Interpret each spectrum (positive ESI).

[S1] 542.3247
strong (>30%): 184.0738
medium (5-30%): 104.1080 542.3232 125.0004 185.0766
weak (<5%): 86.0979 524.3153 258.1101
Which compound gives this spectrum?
[M+H]+ of LPC 20:5, C28H48NO7P (rule-based lipid annotation). Double-bond position and branching are not determined. Eluted at 6.6 min.
Peaks: 104.1080 C5H14NO+; 125.0004 C2H6O4P+; 542.3232 C28H49NO7P+ (precursor)

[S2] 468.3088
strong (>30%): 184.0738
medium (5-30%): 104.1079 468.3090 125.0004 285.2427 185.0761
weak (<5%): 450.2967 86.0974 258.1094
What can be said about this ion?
Level 3: LPC 14:0 | C22H46NO7P | [M+H]+. Eluted at 6.4 min.
Peaks: 104.1079 C5H14NO+; 125.0004 C2H6O4P+; 285.2427 C17H33O3+ (loss of C5H14NO4P); 468.3090 C22H47NO7P+ (precursor)

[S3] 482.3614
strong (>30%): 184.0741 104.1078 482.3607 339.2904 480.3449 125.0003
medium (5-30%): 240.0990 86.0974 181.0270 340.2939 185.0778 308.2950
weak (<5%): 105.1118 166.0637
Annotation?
[M+H]+ of C24H52NO6P. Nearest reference: LPC O-16:0; the fit is partial. Belongs to ether lysophosphatidylcholine. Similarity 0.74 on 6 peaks. Eluted at 7.2 min.
Peaks: 86.0974 C5H12N+; 104.1078 C5H14NO+; 125.0003 C2H6O4P+; 166.0637 C5H13NO3P+; 482.3607 C24H53NO6P+ (precursor)

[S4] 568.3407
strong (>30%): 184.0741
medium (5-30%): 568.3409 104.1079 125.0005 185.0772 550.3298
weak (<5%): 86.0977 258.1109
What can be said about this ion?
Level 3: LPC 22:6 | C30H50NO7P | [M+H]+. Eluted at 6.8 min.
Peaks: 86.0977 C5H12N+; 104.1079 C5H14NO+; 125.0005 C2H6O4P+; 550.3298 C30H49NO6P+ (loss of H2O); 568.3409 C30H51NO7P+ (precursor)

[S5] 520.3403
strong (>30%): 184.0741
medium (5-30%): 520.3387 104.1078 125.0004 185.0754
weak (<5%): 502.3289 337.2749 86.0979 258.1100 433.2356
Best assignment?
Level 3: LPC 18:2 | C26H50NO7P | [M+H]+. Eluted at 6.8 min.
Peaks: 104.1078 C5H14NO+; 125.0004 C2H6O4P+; 520.3387 C26H51NO7P+ (precursor)

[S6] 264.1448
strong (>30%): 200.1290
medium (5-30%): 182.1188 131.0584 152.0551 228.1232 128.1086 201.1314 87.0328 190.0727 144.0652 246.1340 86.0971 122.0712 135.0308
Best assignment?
Ion C11H22NO6+, likely [M+H]+ of C11H21NO6; structure open. Likely class: Carboxylic acids and derivatives. (p = 0.95). Eluted at 0.4 min.
Peaks: 86.0971 C5H12N+ (loss of C6H10O6); 144.0652 C6H10NO3+ (loss of C5H12O3); 152.0551 C4H10NO5+ (loss of C7H12O); 182.1188 C10H16NO2+ (loss of CH6O4); 190.0727 C7H12NO5+ (loss of C4H10O); 200.1290 C10H18NO3+ (loss of CH2O2 + H2O); 228.1232 C11H18NO4+ (loss of 2 H2O); 246.1340 C11H20NO5+ (loss of H2O)
Candidates for C11H21NO6 [M+H]+, with the chance of each: CC(C)CC(NCC(=O)C(O)C(O)CO)C(=O)O (19%); CC(C)CC(NCC1(O)OCC(O)C1O)C(=O)O (in silico) (16%); none of these (65%)

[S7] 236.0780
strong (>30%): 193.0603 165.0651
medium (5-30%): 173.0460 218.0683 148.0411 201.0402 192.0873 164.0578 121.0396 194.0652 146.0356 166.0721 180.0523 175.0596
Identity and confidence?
Ion C9H10N5O3+, likely [M+H]+ of C9H9N5O3; structure open. Likely class: Pteridines and derivatives. (p = 0.99). Eluted at 0.6 min.
Peaks: 121.0396 C6H5N2O+ (loss of C3H5N3O2); 146.0356 C7H4N3O+ (loss of C2H6N2O2); 164.0578 C6H6N5O+ (loss of C3H4O2); 165.0651 C6H7N5O+•; 166.0721 C6H8N5O+ (loss of C3H2O2); 173.0460 C8H5N4O+ (loss of CH5NO2); 180.0523 C6H6N5O2+ (loss of C3H4O); 193.0603 C7H7N5O2+•; 218.0683 C9H8N5O2+ (loss of H2O)
Candidates for C9H9N5O3 [M+H]+, with the chance of each: 2-amino-6-(1-hydroxy-2-oxopropyl)-3H-pteridin-4-one, CC(=O)C(O)c1cnc2nc(N)[nH]c(=O)c2n1 (29%); none of these (71%)

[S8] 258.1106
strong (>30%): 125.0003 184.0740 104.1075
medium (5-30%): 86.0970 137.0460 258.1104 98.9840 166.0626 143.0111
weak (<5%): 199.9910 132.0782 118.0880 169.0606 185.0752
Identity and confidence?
Level 3: C8H20NO6P | [M+H]+ | Glycero-3-phosphocholine or isomer | P(=O)([O-])(OCC[N+](C)(C)C)OCC(O)CO. Belongs to Lipids and lipid-like molecules > Glycerophospholipids. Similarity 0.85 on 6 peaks. Eluted at 0.3 min.
Peaks: 86.0970 C5H12N+ (loss of C3H9O6P); 98.9840 H4O4P+ (loss of C8H17NO2); 104.1075 C5H14NO+ (loss of C3H7O5P); 125.0003 C2H6O4P+ (loss of C6H15NO2); 166.0626 C5H13NO3P+ (loss of C3H8O3); 258.1104 C8H21NO6P+ (precursor)

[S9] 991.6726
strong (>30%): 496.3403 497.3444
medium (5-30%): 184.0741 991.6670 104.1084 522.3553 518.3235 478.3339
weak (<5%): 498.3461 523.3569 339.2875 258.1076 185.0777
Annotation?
The ion is C48H101N2O14P2+. Likely class: Glycerophospholipids. (p = 0.98). Eluted at 7.1 min.
Peaks: 478.3339 C31H44NO3+; 991.6670 C48H101N2O14P2+ (precursor)

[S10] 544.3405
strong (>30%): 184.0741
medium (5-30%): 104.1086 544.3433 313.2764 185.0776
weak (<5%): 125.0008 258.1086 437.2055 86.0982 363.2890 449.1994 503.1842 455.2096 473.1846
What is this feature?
Level 3: LPC 20:4 | C28H50NO7P | [M+H]+. Eluted at 6.9 min.
Peaks: 125.0008 C2H6O4P+; 313.2764 C19H37O3+; 544.3433 C28H51NO7P+ (precursor)

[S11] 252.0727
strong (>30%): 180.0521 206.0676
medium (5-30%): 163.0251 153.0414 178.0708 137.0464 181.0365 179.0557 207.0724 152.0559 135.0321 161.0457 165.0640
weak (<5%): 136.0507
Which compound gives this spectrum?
Ion C9H10N5O4+, likely [M+H]+ of C9H9N5O4; structure open. Likely class: Pteridines and derivatives. (p = 0.96). Eluted at 0.8 min.
Peaks: 136.0507 C6H6N3O+ (loss of C3H4N2O3); 137.0464 C5H5N4O+ (loss of C4H5NO3); 153.0414 C5H5N4O2+ (loss of C4H5NO2); 161.0457 C7H5N4O+ (loss of C2H5NO3); 180.0521 C6H6N5O2+ (loss of C3H4O2); 181.0365 C6H5N4O3+ (loss of C3H5NO); 206.0676 C8H8N5O2+ (loss of CH2O2)

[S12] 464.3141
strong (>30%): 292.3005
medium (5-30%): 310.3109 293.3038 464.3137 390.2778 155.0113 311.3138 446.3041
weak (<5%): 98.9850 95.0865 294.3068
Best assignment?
Ion C23H47NO6P+, likely [M+H]+ of C23H46NO6P; structure open. Likely class: Glycerophospholipids. (p = 0.99). Eluted at 7.3 min.
Peaks: 155.0113 C3H8O5P+; 292.3005 C20H38N+ (loss of C3H9O6P); 310.3109 C20H40NO+ (loss of C3H7O5P); 390.2778 C20H41NO4P+ (loss of C3H6O2); 446.3041 C23H45NO5P+ (loss of H2O); 464.3137 C23H47NO6P+ (precursor)
Candidates for C23H46NO6P [M+H]+, with the chance of each: CCCCCC=CCC=CCCCCCCCCNCCOP(=O)(O)OCC(O)CO (in silico) (14%); none of these (86%)

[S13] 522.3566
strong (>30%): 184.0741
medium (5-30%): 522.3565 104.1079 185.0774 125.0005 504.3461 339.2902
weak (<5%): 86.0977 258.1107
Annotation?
LPC 18:1, C26H52NO7P, [M+H]+; lysophosphatidylcholine by its class-specific fragments. Eluted at 7.2 min.
Peaks: 104.1079 C5H14NO+; 125.0005 C2H6O4P+; 339.2902 C21H39O3+ (loss of C5H14NO4P); 504.3461 C26H51NO6P+ (loss of H2O); 522.3565 C26H53NO7P+ (precursor)

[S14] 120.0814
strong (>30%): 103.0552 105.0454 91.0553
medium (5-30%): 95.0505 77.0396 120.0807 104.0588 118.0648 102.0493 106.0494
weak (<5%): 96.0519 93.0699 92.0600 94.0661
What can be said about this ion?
The ion is C8H10N+. May be an in-source fragment. (p = 1.00). Eluted at 0.5 min.
Peaks: 77.0396 C6H5+ (loss of C2H5N); 91.0553 C7H7+ (loss of CH3N); 103.0552 C8H7+ (loss of NH3); 120.0807 C8H10N+ (precursor)

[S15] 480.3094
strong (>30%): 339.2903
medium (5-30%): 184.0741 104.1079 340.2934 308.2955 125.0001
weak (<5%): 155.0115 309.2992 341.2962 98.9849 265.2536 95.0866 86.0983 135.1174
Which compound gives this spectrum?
The ion is C23H47NO7P+. Likely class: Glycerophospholipids. (p = 1.00). Eluted at 7.2 min.
Peaks: 104.1079 C5H14NO+; 125.0001 C2H6O4P+; 155.0115 C3H8O5P+; 308.2955 C20H38NO+ (loss of C3H9O6P); 339.2903 C21H39O3+ (loss of C2H8NO4P)

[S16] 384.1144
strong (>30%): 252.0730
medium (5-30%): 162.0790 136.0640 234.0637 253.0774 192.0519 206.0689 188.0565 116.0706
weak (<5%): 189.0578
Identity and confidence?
Neutral formula C14H17N5O8 ([M+H]+); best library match S-N6-succinyladenosine, SMILES O=C(O)CC(Nc1ncnc2c1ncn2C1OC(CO)C(O)C1O)C(=O)O. Belongs to Nucleosides, nucleotides, and analogues > Purine nucleosides. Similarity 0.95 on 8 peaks. Eluted at 0.7 min.
Peaks: 136.0640 C7H8N2O+•; 162.0790 C7H8N5+; 206.0689 C8H8N5O2+ (loss of C6H10O6); 234.0637 C9H8N5O3+ (loss of C5H10O5)

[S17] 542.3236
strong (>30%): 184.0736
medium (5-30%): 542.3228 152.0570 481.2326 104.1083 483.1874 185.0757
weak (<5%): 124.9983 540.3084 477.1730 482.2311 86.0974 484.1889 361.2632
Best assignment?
Fragments are those of a lysophosphatidylcholine. Mass fits LPC 20:5, C28H48NO7P, as [M+H]+. Eluted at 6.5 min.
Peaks: 104.1083 C5H14NO+; 542.3228 C28H49NO7P+ (precursor)

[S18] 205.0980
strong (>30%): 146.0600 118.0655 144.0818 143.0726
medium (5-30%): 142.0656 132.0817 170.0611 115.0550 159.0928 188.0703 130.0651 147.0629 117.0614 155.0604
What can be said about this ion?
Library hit: Tryptophan; C11H12N2O2; [M+H]+; NC(Cc1c[nH]c2ccccc12)C(=O)O. Belongs to Organoheterocyclic compounds / Indoles and derivatives. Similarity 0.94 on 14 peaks. Eluted at 0.9 min.
Peaks: 115.0550 C9H7+ (loss of C2H6N2O2); 118.0655 C8H8N+ (loss of C3H5NO2); 130.0651 C9H8N+ indolylmethyl (quinolinium); 132.0817 C9H10N+ (loss of C2H3NO2); 142.0656 C10H8N+ (loss of CH5NO2); 143.0726 C10H9N+•; 144.0818 C10H10N+ (loss of CH3NO2); 146.0600 C9H8NO+ (loss of C2H5NO); 159.0928 C10H11N2+ tryptophan immonium; 170.0611 C11H8NO+ (loss of H2O + NH3)

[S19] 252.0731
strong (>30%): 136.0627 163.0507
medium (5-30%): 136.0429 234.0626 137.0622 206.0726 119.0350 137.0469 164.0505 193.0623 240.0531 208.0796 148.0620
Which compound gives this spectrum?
Best ion formula, uncertain: C9H10N5O4+. May be an in-source fragment. (p = 0.81). Eluted at 0.5 min.
Peaks: 136.0627 C5H6N5+ (loss of C4H4O4); 163.0507 C8H7N2O2+ (loss of CH3N3O2); 234.0626 C9H8N5O3+ (loss of H2O)

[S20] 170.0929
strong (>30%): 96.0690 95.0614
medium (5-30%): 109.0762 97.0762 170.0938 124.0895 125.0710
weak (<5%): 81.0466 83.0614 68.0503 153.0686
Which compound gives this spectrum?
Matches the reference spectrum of 3-methylhistidine. Formula C7H11N3O2, ion [M+H]+, structure Cn1cncc1CC(N)C(=O)O. Class: Organic acids and derivatives > Carboxylic acids and derivatives. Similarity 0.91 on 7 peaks. Eluted at 0.3 min.
Peaks: 68.0503 C4H6N+ (loss of C3H6N2O2); 83.0614 C4H7N2+ (loss of C3H5NO2); 95.0614 C5H7N2+ (loss of C2H5NO2); 97.0762 C5H9N2+ (loss of C2H3NO2); 109.0762 C6H9N2+ (loss of CH3NO2); 170.0938 C7H12N3O2+ (precursor)

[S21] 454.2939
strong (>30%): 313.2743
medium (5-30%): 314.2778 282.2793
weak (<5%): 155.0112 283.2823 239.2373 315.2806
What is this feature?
lysophosphatidylethanolamine; LPE 16:0; C21H44NO7P; [M+H]+. Eluted at 7.0 min.
Peaks: 282.2793 C18H36NO+ (loss of C3H9O6P); 313.2743 C19H37O3+ (loss of C2H8NO4P)

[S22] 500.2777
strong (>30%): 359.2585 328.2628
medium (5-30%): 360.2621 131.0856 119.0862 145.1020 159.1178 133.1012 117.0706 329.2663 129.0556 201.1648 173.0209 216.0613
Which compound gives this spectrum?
LPE 20:5, C25H42NO7P, [M+H]+; lysophosphatidylethanolamine by its class-specific fragments. Eluted at 6.5 min.
Peaks: 117.0706 C9H9+; 119.0862 C9H11+; 129.0556 C6H9O3+; 131.0856 C10H11+; 133.1012 C10H13+; 145.1020 C11H13+; 159.1178 C12H15+; 173.0209 C3H10O6P+; 201.1648 C15H21+; 359.2585 C23H35O3+ (loss of C2H8NO4P)

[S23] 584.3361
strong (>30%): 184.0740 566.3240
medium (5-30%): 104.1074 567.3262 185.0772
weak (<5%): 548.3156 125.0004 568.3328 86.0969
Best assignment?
Ion C30H51NO8P+, likely [M+H]+ of C30H50NO8P; structure open. Likely class: Glycerophospholipids. (p = 0.95). Eluted at 6.2 min.
Peaks: 104.1074 C5H14NO+; 548.3156 C30H47NO6P+ (loss of 2 H2O)

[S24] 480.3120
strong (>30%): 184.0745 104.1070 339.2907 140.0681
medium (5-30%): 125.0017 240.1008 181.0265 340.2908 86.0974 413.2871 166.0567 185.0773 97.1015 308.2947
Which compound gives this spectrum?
The ion is C23H47NO7P+. Likely class: Glycerophospholipids. (p = 1.00). Eluted at 7.3 min.
Peaks: 86.0974 C5H12N+; 97.1015 C7H13+; 104.1070 C5H14NO+; 181.0265 C5H10O5P+; 240.1008 C8H19NO5P+; 308.2947 C20H38NO+ (loss of C3H9O6P); 339.2907 C21H39O3+ (loss of C2H8NO4P)

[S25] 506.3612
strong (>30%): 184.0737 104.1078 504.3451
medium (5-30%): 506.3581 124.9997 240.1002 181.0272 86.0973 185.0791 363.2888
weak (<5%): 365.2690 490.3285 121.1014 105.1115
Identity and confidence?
[M+H]+ of LPC O-18:2, C26H52NO6P. (p = 0.93). Eluted at 7.0 min.
Peaks: 86.0973 C5H12N+; 104.1078 C5H14NO+; 124.9997 C2H6O4P+; 181.0272 C5H10O5P+; 240.1002 C8H19NO5P+; 506.3581 C26H53NO6P+ (precursor)

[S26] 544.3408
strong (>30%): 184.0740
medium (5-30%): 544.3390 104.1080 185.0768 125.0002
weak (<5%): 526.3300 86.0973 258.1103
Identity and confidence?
Level 3: LPC 20:4 | C28H50NO7P | [M+H]+. Eluted at 6.8 min.
Peaks: 104.1080 C5H14NO+; 125.0002 C2H6O4P+; 526.3300 C28H49NO6P+ (loss of H2O); 544.3390 C28H51NO7P+ (precursor)

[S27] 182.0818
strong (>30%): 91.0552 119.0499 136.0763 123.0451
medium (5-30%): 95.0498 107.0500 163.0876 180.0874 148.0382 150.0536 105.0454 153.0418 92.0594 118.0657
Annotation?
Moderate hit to Tyrosine, OC(=O)C(N)Cc1ccc(O)cc1; C9H11NO3 as [M+H]+. The formula is firmer than the structure. The spectrum does not separate it from 3-Hydroxyphenylalanine (NC(Cc1cccc(O)c1)C(=O)O). Compound class: Carboxylic acids and derivatives. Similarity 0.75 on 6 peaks. Eluted at 0.4 min.
Peaks: 91.0552 C7H7+ (loss of C2H5NO3); 95.0498 C6H7O+ (loss of C3H5NO2); 107.0500 C7H7O+ (loss of C2H5NO2); 119.0499 C8H7O+ (loss of CH5NO2); 123.0451 C7H7O2+ (loss of C2H5NO); 136.0763 C8H10NO+ (loss of CH2O2)

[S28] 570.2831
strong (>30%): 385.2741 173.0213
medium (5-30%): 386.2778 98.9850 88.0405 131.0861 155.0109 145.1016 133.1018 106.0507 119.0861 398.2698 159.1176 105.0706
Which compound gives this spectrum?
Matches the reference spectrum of LPS 22:6: C28H44NO9P, ion [M+H]+. Class: lysophosphatidylserine. Eluted at 6.7 min.
Peaks: 98.9850 H4O4P+; 105.0706 C8H9+; 106.0507 C3H8NO3+; 119.0861 C9H11+; 131.0861 C10H11+; 133.1018 C10H13+; 145.1016 C11H13+; 155.0109 C3H8O5P+; 159.1176 C12H15+; 173.0213 C3H10O6P+

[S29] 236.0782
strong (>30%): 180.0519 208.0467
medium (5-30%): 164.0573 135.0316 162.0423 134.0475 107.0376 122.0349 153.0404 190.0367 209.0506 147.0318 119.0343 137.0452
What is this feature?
Ion C9H10N5O3+, likely [M+H]+ of C9H9N5O3; structure open. Likely class: Pteridines and derivatives. (p = 1.00). Eluted at 2.3 min.
Peaks: 107.0376 C6H5NO+•; 122.0349 C5H4N3O+ (loss of C4H6N2O2); 134.0475 C5H4N5+ (loss of C4H6O3); 135.0316 C5H3N4O+ (loss of C4H7NO2); 153.0404 C5H5N4O2+ (loss of C4H5NO); 162.0423 C6H4N5O+ (loss of C3H6O2); 164.0573 C6H6N5O+ (loss of C3H4O2); 180.0519 C6H6N5O2+ (loss of C3H4O); 190.0367 C7H4N5O2+ (loss of C2H6O); 208.0467 C7H6N5O3+ (loss of C2H4)
Candidates for C9H9N5O3 [M+H]+, with the chance of each: CCOC(=O)c1cnc2[nH]c(N)nc(=O)c2n1 (in silico) (17%); ethyl 2-amino-4-oxo-3H-pteridine-7-carboxylate, CCOC(=O)c1cnc2c(=O)[nH]c(N)nc2n1 (in silico) (5%); none of these (78%)

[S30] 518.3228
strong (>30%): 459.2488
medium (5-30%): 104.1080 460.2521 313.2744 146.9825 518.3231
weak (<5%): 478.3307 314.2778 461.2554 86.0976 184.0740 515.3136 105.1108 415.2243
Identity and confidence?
[M+Na]+ of C24H50NO7P. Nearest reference: LPC 16:0; the fit is partial. Compound class: lysophosphatidylcholine. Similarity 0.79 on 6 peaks. Eluted at 7.0 min.
Peaks: 86.0976 C5H12N+; 104.1080 C5H14NO+; 146.9825 C2H5NaO4P+; 313.2744 C19H37O3+; 415.2243 C19H37NaO6P+ (loss of C5H13NO); 459.2488 C21H41NaO7P+ (loss of C3H9N)

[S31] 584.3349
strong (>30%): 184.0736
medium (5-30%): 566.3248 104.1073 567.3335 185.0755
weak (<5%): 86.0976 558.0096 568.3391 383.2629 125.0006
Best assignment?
Ion C30H51NO8P+, likely [M+H]+ of C30H50NO8P; structure open. Likely class: Glycerophospholipids. (p = 0.94). Eluted at 6.0 min.
Peaks: 104.1073 C5H14NO+; 566.3248 C30H49NO7P+ (loss of H2O)

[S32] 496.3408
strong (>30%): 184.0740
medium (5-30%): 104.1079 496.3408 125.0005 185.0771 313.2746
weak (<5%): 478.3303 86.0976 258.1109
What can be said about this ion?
LPC 16:0, C24H50NO7P, [M+H]+; lysophosphatidylcholine by its class-specific fragments. Branching and the place of the chain on the backbone are not determined. Eluted at 7.0 min.
Peaks: 86.0976 C5H12N+; 104.1079 C5H14NO+; 125.0005 C2H6O4P+; 313.2746 C19H37O3+ (loss of C5H14NO4P); 478.3303 C24H49NO6P+ (loss of H2O); 496.3408 C24H51NO7P+ (precursor)

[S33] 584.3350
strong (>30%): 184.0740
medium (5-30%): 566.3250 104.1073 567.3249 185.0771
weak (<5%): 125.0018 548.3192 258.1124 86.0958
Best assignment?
Ion C30H51NO8P+, likely [M+H]+ of C30H50NO8P; structure open. Likely class: Glycerophospholipids. (p = 0.95). Eluted at 5.9 min.
Peaks: 104.1073 C5H14NO+; 566.3250 C30H49NO7P+ (loss of H2O)

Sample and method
Source given for the study: food metagenome
Instrument: maXis
Material: food and beverage
Extract: ethanol
Method: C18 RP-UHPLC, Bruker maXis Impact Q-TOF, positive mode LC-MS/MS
Project: Global Foodomics dataset 3500
Keywords: food
Accession: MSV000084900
